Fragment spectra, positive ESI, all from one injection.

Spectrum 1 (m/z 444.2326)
(116.0708,97) "C5H10NO2+", (130.0864,101) "C6H12NO2+", (147.1129,145) "C6H15N2O2+", (203.0817,87) "C11H11N2O2+", (215.1393,108) "C10H19N2O3+", (252.1231,130) "C13H18NO4+ (loss of C7H16N2O4)", (267.1342,180) "C13H19N2O4+ (loss of C7H15NO4)", (270.1337,105) "C13H20NO5+ (loss of C7H14N2O3)", (285.1447,315) "C13H21N2O5+ (loss of C7H13NO3)", (295.1294,163) "C14H19N2O5+ (loss of C6H15NO3)", (298.1290,188) "C14H20NO6+ (loss of C6H14N2O2)", (299.1605,111) "C14H23N2O5+ (loss of C6H11NO3)", (311.1606,151) "C15H23N2O5+ (loss of C5H11NO3)", (313.1392,113) "C14H21N2O6+ (loss of C6H13NO2)", (331.1506,183) "C14H23N2O7+ (loss of C6H11NO)", (352.2233,84) "C18H30N3O4+ (loss of C2H4O4)", (380.2185,168) "C19H30N3O5+ (loss of CH2O2 + H2O)", (381.1660,132) "C18H25N2O7+ (loss of C2H9NO)", (398.2291,999) "C19H32N3O6+ (loss of CH2O2)", (399.1773,86) "C18H27N2O8+ (loss of C2H7N)", (399.2326,131), (444.2344,930) "precursor"
Interpretation: Likely formula C20H33N3O8 ([M+H]+, ion C20H34N3O8+). (p = 0.92). Eluted at 2.4 min.

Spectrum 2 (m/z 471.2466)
(102.0550,81) "C4H8NO2+", (130.0500,173) "C5H8NO3+", (148.0605,999) "C5H10NO4+", (175.1192,44) "C6H15N4O2+", (197.1286,175) "C10H17N2O2+", (225.1236,117) "C11H17N2O3+", (229.1186,70) "C10H17N2O4+", (229.1550,70) "C11H21N2O3+", (247.1291,712) "C10H19N2O5+", (248.1326,51), (296.1972,122) "C15H26N3O3+ (loss of C6H9NO5)", (324.1920,92) "C16H26N3O4+ (loss of C5H9NO4)", (325.1761,141) "C16H25N2O5+ (loss of C5H10N2O3)", (427.3033,77)
Interpretation: Likely formula C21H34N4O8 ([M+H]+, ion C21H35N4O8+). (p = 0.96). Eluted at 2.4 min.

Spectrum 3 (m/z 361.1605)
(116.0708,124) "C5H10NO2+", (130.0501,323) "C5H8NO3+", (142.0501,999) "C6H8NO3+", (156.1022,526) "C8H14NO2+", (174.1127,233) "C8H16NO3+ (loss of C7H9NO5)", (182.1179,120) "C10H16NO2+ (loss of C5H9NO6)", (187.0714,208) "C7H11N2O4+ (loss of C8H14O4)", (188.0555,143) "C7H10NO5+ (loss of C8H15NO3)", (194.1179,403) "C11H16NO2+ (loss of C4H9NO6)", (205.0822,189) "C7H13N2O5+ (loss of C8H12O3)", (212.0556,476) "C9H10NO5+ (loss of C6H15NO3)", (222.1128,691) "C12H16NO3+ (loss of C3H9NO5)", (230.0663,149) "C9H12NO6+ (loss of C6H13NO2)", (240.1234,417) "C12H18NO4+ (loss of C3H7NO4)", (249.1224,113), (268.1183,220) "C13H18NO5+ (loss of C2H7NO3)", (279.1342,254) "C14H19N2O4+ (loss of CH6O4)", (297.1290,154) "C10H21N2O8+ (loss of C5H4)", (297.1449,278) "C14H21N2O5+ (loss of CH2O2 + H2O)", (315.1360,119), (325.1400,140) "C15H21N2O6+ (loss of 2 H2O)", (343.0930,238)
Interpretation: Likely formula C15H24N2O8 ([M+H]+, ion C15H25N2O8+). Class: Carboxylic acids and derivatives. (p = 0.97). Eluted at 2.4 min.

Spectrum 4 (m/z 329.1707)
(116.0707,533) "C5H10NO2+", (128.0707,999) "C6H10NO2+", (129.1023,166) "C6H13N2O+", (130.0865,161) "C6H12NO2+ (loss of C9H13NO4)", (140.1071,236) "C8H14NO+ (loss of C7H11NO5)", (141.0912,187) "C8H13O2+ (loss of C7H12N2O4)", (158.1178,302) "C8H16NO2+ (loss of C7H9NO4)", (168.1023,205) "C9H14NO2+ (loss of C6H11NO4)", (169.1338,530) "C9H17N2O+ (loss of C6H8O5)", (197.1287,307) "C10H17N2O2+ (loss of C5H8O4)", (212.0919,500) "C10H14NO4+ (loss of C5H11NO2)", (224.1649,945) "C13H22NO2+ (loss of C2H3NO4)", (238.1078,488) "C12H16NO4+ (loss of C3H9NO2)", (240.1237,167) "C12H18NO4+ (loss of C3H7NO2)", (265.1552,227) "C14H21N2O3+ (loss of CH2O2 + H2O)", (266.1027,248) "C13H16NO5+ (loss of C2H9NO)", (267.1707,295) "C14H23N2O3+ (loss of CH2O3)", (268.1546,801) "C14H22NO4+ (loss of CH3NO2)", (283.1470,186), (283.1648,189) "C14H23N2O4+ (loss of CH2O2)", (312.1444,237) "C15H22NO6+ (loss of NH3)", (329.1712,363) "precursor"
Interpretation: Composition C15H25N2O6+; not identified further. (p = 0.99). Eluted at 2.4 min.

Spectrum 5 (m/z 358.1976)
(116.0708,999) "C5H10NO2+", (202.0689,84), (225.1239,119) "C11H17N2O3+ (loss of C5H11NO3)", (229.1550,60) "C11H21N2O3+ (loss of C5H7NO3)"
Interpretation: Likely formula C16H27N3O6 ([M+H]+, ion C16H28N3O6+). Class: Carboxylic acids and derivatives. (p = 0.93). Eluted at 2.5 min.
Chance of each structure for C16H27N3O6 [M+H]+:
Glu-Ile-Pro, CCC(C)C(NC(=O)C(N)CCC(=O)O)C(=O)N1CCCC1C(=O)O: 0.05
Glu-Leu-Pro, CC(C)CC(NC(=O)C(N)CCC(=O)O)C(=O)N1CCCC1C(=O)O: 0.05
other: 0.90

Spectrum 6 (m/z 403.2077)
(116.0708,110) "C5H10NO2+", (138.0916,43) "C8H12NO+", (166.0864,51) "C9H12NO2+", (171.0654,100) "C8H11O4+", (184.0971,59) "C9H14NO3+", (189.0760,463) "C8H13O5+", (200.1033,44), (212.0919,117) "C10H14NO4+ (loss of C8H17NO4)", (215.1395,61) "C10H19N2O3+ (loss of C8H12O5)", (240.1234,140) "C12H18NO4+ (loss of C6H13NO4)", (265.1547,50) "C14H21N2O3+ (loss of C4H10O5)", (268.1183,74) "C13H18NO5+ (loss of C5H13NO3)", (286.1290,204) "C13H20NO6+ (loss of C5H11NO2)", (311.1605,999) "C15H23N2O5+ (loss of C3H8O3)", (312.1640,114), (385.1974,355) "C18H29N2O7+ (loss of H2O)", (386.1998,50)
Interpretation: Likely formula C18H30N2O8 ([M+H]+, ion C18H31N2O8+). (p = 0.98). Eluted at 2.5 min.

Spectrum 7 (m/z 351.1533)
(138.0526,51) "C5H9NNaO2+", (140.0681,43) "C5H11NNaO2+", (147.0441,41) "C9H7O2+", (208.0972,40) "C11H14NO3+ (loss of C4H10NNaO3)", (237.1212,999) "C10H18N2NaO3+ (loss of C5H6O3)", (238.1248,72), (252.0845,133) "C10H15NNaO5+ (loss of C5H9NO)", (351.1537,477) "precursor"
Interpretation: Likely formula C15H24N2O6 ([M+Na]+, ion C15H24N2NaO6+). (p = 0.96). Eluted at 2.6 min.

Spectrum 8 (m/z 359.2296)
(116.0707,62) "C5H10NO2+", (118.0863,999) "C5H12NO2+", (194.1177,68) "C11H16NO2+ (loss of C5H15N3O3)", (197.1286,510) "C10H17N2O2+ (loss of C6H14N2O3)", (200.0919,52) "C9H14NO4+ (loss of C7H17N3O)", (222.1128,58), (225.1236,103) "C11H17N2O3+ (loss of C5H14N2O2)"
Interpretation: Composition C16H31N4O5+; not identified further. (p = 0.99). Eluted at 2.7 min.

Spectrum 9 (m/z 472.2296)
(116.0708,92) "C5H10NO2+", (184.0970,209) "C9H14NO3+", (194.0815,73) "C10H12NO3+", (212.0920,999) "C10H14NO4+", (213.0955,71), (215.1393,172) "C10H19N2O3+", (226.0713,231) "C10H12NO5+", (226.1077,158) "C11H16NO4+", (228.1234,64) "C11H18NO4+", (229.1550,275) "C11H21N2O3+", (238.1078,85) "C12H16NO4+", (240.0868,148) "C11H14NO5+", (244.0820,70) "C10H14NO6+", (245.1136,118) "C10H17N2O5+", (266.1026,68) "C13H16NO5+", (309.1450,62) "C15H21N2O5+ (loss of C6H13NO4)", (323.1241,85) "C15H19N2O6+ (loss of C6H15NO3)", (325.1761,756) "C16H25N2O5+ (loss of C5H9NO4)", (326.1792,91), (337.1400,84) "C16H21N2O6+ (loss of C5H13NO3)", (341.1348,260) "C15H21N2O7+ (loss of C6H13NO2)", (383.1816,165) "C18H27N2O7+ (loss of C3H7NO2)"
Interpretation: Likely formula C21H33N3O9 ([M+H]+, ion C21H34N3O9+). (p = 0.94). Eluted at 2.7 min.

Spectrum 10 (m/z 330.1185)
(111.0806,87) "C7H11O+", (116.0707,105) "C5H10NO2+", (130.0500,313) "C5H8NO3+", (132.1021,198) "C6H14NO2+ (loss of C8H6O6)", (137.0598,85) "C8H9O2+ (loss of C6H11NO6)", (148.0606,414) "C5H10NO4+ (loss of C9H10O4)", (165.0548,92) "C9H9O3+ (loss of C5H11NO5)", (181.0134,77) "C8H5O5+ (loss of C6H15NO3)", (184.0971,293) "C9H14NO3+ (loss of C5H6O5)", (212.0920,406) "C10H14NO4+ (loss of C4H6O4)", (213.0954,81), (216.0506,92) "C8H10NO6+ (loss of C6H10O2)", (220.0972,139) "C12H14NO3+ (loss of C2H6O5)", (222.1128,174) "C12H16NO3+ (loss of C2H4O5)", (238.1075,78) "C12H16NO4+ (loss of C2H4O4)", (240.1233,114) "C12H18NO4+ (loss of C2H2O4)", (254.1390,108), (266.1027,276) "C13H16NO5+ (loss of CH2O2 + H2O)", (284.1133,999) "C13H18NO6+ (loss of CH2O2)", (285.1162,102), (311.1604,309), (312.1636,97)
Interpretation: Likely formula C14H19NO8 ([M+H]+, ion C14H20NO8+). (p = 0.93). Eluted at 2.7 min.

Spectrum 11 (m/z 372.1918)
(128.0707,221) "C6H10NO2+", (132.0808,249) "C9H10N+", (201.1387,999) "C13H17N2+ (loss of C7H9NO4)", (202.1422,71), (229.1338,528) "C14H17N2O+ (loss of C6H9NO3)", (230.1373,42), (257.1286,555) "C15H17N2O2+ (loss of C5H9NO2)", (258.1323,46), (275.1392,285) "C15H19N2O3+ (loss of C5H7NO)", (372.1923,78) "precursor"
Interpretation: Likely formula C20H25N3O4 ([M+H]+, ion C20H26N3O4+). (p = 0.98). Eluted at 2.7 min.

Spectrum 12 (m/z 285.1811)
(128.0707,87) "C6H10NO2+ (loss of C8H15NO2)", (130.0863,67) "C6H12NO2+ (loss of C8H13NO2)", (156.1022,41) "C8H14NO2+ (loss of C6H11NO2)", (182.1177,136) "C10H16NO2+ (loss of C4H9NO2)", (194.1177,345) "C11H16NO2+ (loss of C3H9NO2)", (221.1651,305) "C13H21N2O+ (loss of CH2O2 + H2O)", (222.1127,182) "C12H16NO3+ (loss of C2H9NO)", (222.1491,71) "C13H20NO2+ (loss of CH5NO2)", (239.1756,999) "C13H23N2O2+ (loss of CH2O2)", (240.1232,62) "C12H18NO4+ (loss of C2H7N)", (240.1793,89), (245.1287,258), (267.1704,42) "C14H23N2O3+ (loss of H2O)", (285.1811,511) "precursor"
Interpretation: Composition C14H25N2O4+; not identified further. (p = 0.99). Eluted at 2.8 min.

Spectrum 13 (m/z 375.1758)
(102.0550,366) "C4H8NO2+", (130.0499,362) "C5H8NO3+", (132.1020,278) "C6H14NO2+", (148.0605,245) "C5H10NO4+", (156.0656,999) "C7H10NO3+", (156.1022,442) "C8H14NO2+", (174.1127,222) "C8H16NO3+", (180.0657,307) "C9H10NO3+ (loss of C7H17NO5)", (182.1177,374) "C10H16NO2+ (loss of C6H11NO6)", (194.1177,353) "C11H16NO2+ (loss of C5H11NO6)", (198.0762,224) "C9H12NO4+ (loss of C7H15NO4)", (198.1125,298) "C10H16NO3+ (loss of C6H11NO5)", (219.0978,201) "C8H15N2O5+ (loss of C8H12O3)", (222.1127,680) "C12H16NO3+ (loss of C4H11NO5)", (226.0712,547) "C10H12NO5+ (loss of C6H15NO3)", (228.1233,260) "C11H18NO4+ (loss of C5H9NO4)", (240.1233,573) "C12H18NO4+ (loss of C4H9NO4)", (244.0819,314) "C10H14NO6+ (loss of C6H13NO2)", (268.1183,385) "C13H18NO5+ (loss of C3H9NO3)", (293.1498,254) "C15H21N2O4+ (loss of CH6O4)", (311.1603,401) "C15H23N2O5+ (loss of CH2O2 + H2O)", (357.1450,240)
Interpretation: Likely formula C16H26N2O8 ([M+H]+, ion C16H27N2O8+). (p = 1.00). Eluted at 2.8 min.

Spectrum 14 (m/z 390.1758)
(103.0390,189) "C4H7O3+", (139.0390,173) "C7H7O3+", (140.0707,462) "C7H10NO2+", (142.0863,202) "C7H12NO2+", (167.0340,161) "C8H7O4+", (182.0926,367), (184.0605,148) "C8H10NO4+", (184.1082,129), (200.1030,153), (208.1333,707) "C12H18NO2+ (loss of C5H10O7)", (226.1228,135) "C15H16NO+ (loss of C2H12O8)", (234.1128,205), (252.1232,999) "C13H18NO4+ (loss of C4H10O5)", (253.1549,197), (254.1388,174) "C13H20NO4+ (loss of C4H8O5)", (259.0815,212) "C11H15O7+ (loss of C6H13NO2)", (270.1338,438) "C13H20NO5+ (loss of C4H8O4)", (298.1290,149) "C14H20NO6+ (loss of C3H8O3)", (326.1603,266) "C16H24NO6+ (loss of CH2O2 + H2O)", (328.1758,323) "C16H26NO6+ (loss of CH2O3)", (354.1550,127) "C17H24NO7+ (loss of 2 H2O)", (372.1657,789) "C17H26NO8+ (loss of H2O)"
Interpretation: Likely formula C17H27NO9 ([M+H]+, ion C17H28NO9+). (p = 0.95). Eluted at 2.8 min.

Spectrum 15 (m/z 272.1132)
(111.0442,172) "C6H7O2+ (loss of C6H11NO4)", (116.0707,73) "C5H10NO2+ (loss of C7H8O4)", (118.0864,441) "C5H12NO2+ (loss of C7H6O4)", (127.0391,529) "C6H7O3+ (loss of C6H11NO3)", (128.1071,48) "C7H14NO+ (loss of C5H4O5)", (164.1073,47) "C10H14NO+ (loss of C2H4O5)", (180.1021,182) "C10H14NO2+ (loss of C2H4O4)", (182.1178,226) "C10H16NO2+ (loss of C2H2O4)", (208.0971,170) "C11H14NO3+ (loss of CH2O2 + H2O)", (210.0763,153) "C10H12NO4+ (loss of C2H6O2)", (226.1077,999) "C11H16NO4+ (loss of CH2O2)", (227.1111,64), (256.0818,182) "C11H14NO6+ (loss of CH4)", (272.1132,50) "precursor"
Interpretation: Likely formula C12H17NO6 ([M+H]+, ion C12H18NO6+). (p = 0.94). Eluted at 2.8 min.

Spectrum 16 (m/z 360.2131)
(132.1021,182) "C6H14NO2+", (183.1130,100) "C9H15N2O2+ (loss of C7H15NO4)", (201.1235,999) "C9H17N2O3+ (loss of C7H13NO3)", (202.1270,70), (229.1186,136) "C10H17N2O4+ (loss of C6H13NO2)"
Interpretation: Composition C16H30N3O6+; not identified further. Possibly formed in the source. (p = 0.99). Eluted at 2.8 min.

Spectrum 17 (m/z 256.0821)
(114.0551,51) "C5H8NO2+ (loss of C6H6O4)", (116.0707,50) "C5H10NO2+ (loss of C6H4O4)", (166.0865,126) "C9H12NO2+ (loss of C2H2O4)", (210.0763,999) "C10H12NO4+ (loss of CH2O2)", (211.0797,71), (212.0919,62) "C10H14NO4+ (loss of CO2)", (256.0818,217) "precursor"
Interpretation: Composition C11H14NO6+; not identified further. (p = 1.00). Eluted at 2.8 min.

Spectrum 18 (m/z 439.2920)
(120.0809,52) "C8H10N+", (126.0551,64) "C6H8NO2+", (140.1071,113) "C8H14NO+", (166.0864,42) "C9H12NO2+", (183.1494,532) "C10H19N2O+", (211.1443,543) "C11H19N2O2+", (229.1550,414) "C11H21N2O3+", (264.1232,72) "C14H18NO4+ (loss of C8H21N3O)", (282.1340,44) "C14H20NO5+ (loss of C8H19N3)", (292.1183,74), (310.1289,83), (326.2077,999) "C16H28N3O4+ (loss of C6H11NO)", (327.2112,90), (439.2915,67) "precursor"
Interpretation: Likely formula C22H38N4O5 ([M+H]+, ion C22H39N4O5+). (p = 0.97). Eluted at 2.8 min.
Chance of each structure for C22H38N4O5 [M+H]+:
CC(C)CC(N)C(=O)N1CCCC1C(=O)N1CCCC1C(=O)NC(CC(C)C)C(=O)O: 0.09
CCC(C)C(N)C(=O)N1CCCC1C(=O)N1CCCC1C(=O)NC(CC(C)C)C(=O)O (in silico): 0.07
CCC(C)C(NC(=O)C1CCCN1C(=O)C1CCCN1C(=O)C(N)CC(C)C)C(=O)O (in silico): 0.04
CCC(C)C(N)C(=O)N1CCCC1C(=O)N1CCCC1C(=O)NC(C(=O)O)C(C)CC (in silico): 0.04
other: 0.76

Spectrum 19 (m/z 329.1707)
(116.0707,401) "C5H10NO2+", (128.0708,853) "C6H10NO2+", (130.0500,938) "C5H8NO3+ (loss of C10H17NO3)", (130.0864,551) "C6H12NO2+ (loss of C9H13NO4)", (136.0759,537) "C8H10NO+ (loss of C7H15NO5)", (141.0183,356) "C6H5O4+ (loss of C9H20N2O2)", (148.0606,945) "C5H10NO4+ (loss of C10H15NO2)", (155.0705,243) "C8H11O3+ (loss of C7H14N2O3)", (156.0657,231) "C7H10NO3+ (loss of C8H15NO3)", (170.0814,328) "C8H12NO3+ (loss of C7H13NO3)", (176.1073,157) "C11H14NO+ (loss of C4H11NO5)", (198.0762,336) "C9H12NO4+ (loss of C6H13NO2)", (212.0920,242) "C10H14NO4+ (loss of C5H11NO2)", (220.0974,195) "C12H14NO3+ (loss of C3H11NO3)", (221.1652,284) "C13H21N2O+ (loss of C2H4O5)", (222.1128,418) "C12H16NO3+ (loss of C3H9NO3)", (222.1491,349) "C13H20NO2+ (loss of C2H5NO4)", (254.1390,260) "C13H20NO4+ (loss of C2H5NO2)", (266.1027,767) "C13H16NO5+ (loss of C2H9NO)", (267.1705,200) "C14H23N2O3+ (loss of CH2O3)", (284.1133,502) "C13H18NO6+ (loss of C2H7N)", (285.1812,999) "C14H25N2O4+ (loss of CO2)"
Interpretation: Likely formula C15H24N2O6 ([M+H]+, ion C15H25N2O6+). (p = 0.83). Eluted at 2.9 min.

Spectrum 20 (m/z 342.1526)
(116.0707,24) "C5H10NO2+", (118.0863,20) "C5H12NO2+", (132.1021,87) "C6H14NO2+", (136.0758,22) "C8H10NO+", (183.1131,70), (186.0739,395) "C6H13NNaO4+ (loss of C8H12O3)", (197.1287,18), (212.0920,28) "C10H14NO4+ (loss of C4H11NaO3)", (228.1211,103) "C9H19NNaO4+ (loss of C5H6O3)", (254.1391,22) "C13H20NO4+ (loss of CH5NaO3)", (280.0820,19), (296.1133,22), (342.1528,999) "precursor"
Interpretation: Likely formula C14H25NO7 ([M+Na]+, ion C14H25NNaO7+). Class: Carboxylic acids and derivatives. This ion alone may not settle the call. (p = 0.93). Eluted at 2.9 min.

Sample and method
Sample origin: Novosphingobium sp. CF614
Acquired on: Q Exactive
Preparation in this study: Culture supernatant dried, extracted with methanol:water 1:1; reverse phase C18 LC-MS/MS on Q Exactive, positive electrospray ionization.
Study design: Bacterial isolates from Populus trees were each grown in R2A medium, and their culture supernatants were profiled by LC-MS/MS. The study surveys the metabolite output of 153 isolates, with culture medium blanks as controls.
Medium: R2A
Strain: Novosphingobium sp. CF614
Material: culture supernatant
Method: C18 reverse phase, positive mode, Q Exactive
Extract: methanol-water (1:1)
Study: Populus trees 153 microbial isolates
Keywords: Populus tree, Plant-microbiome
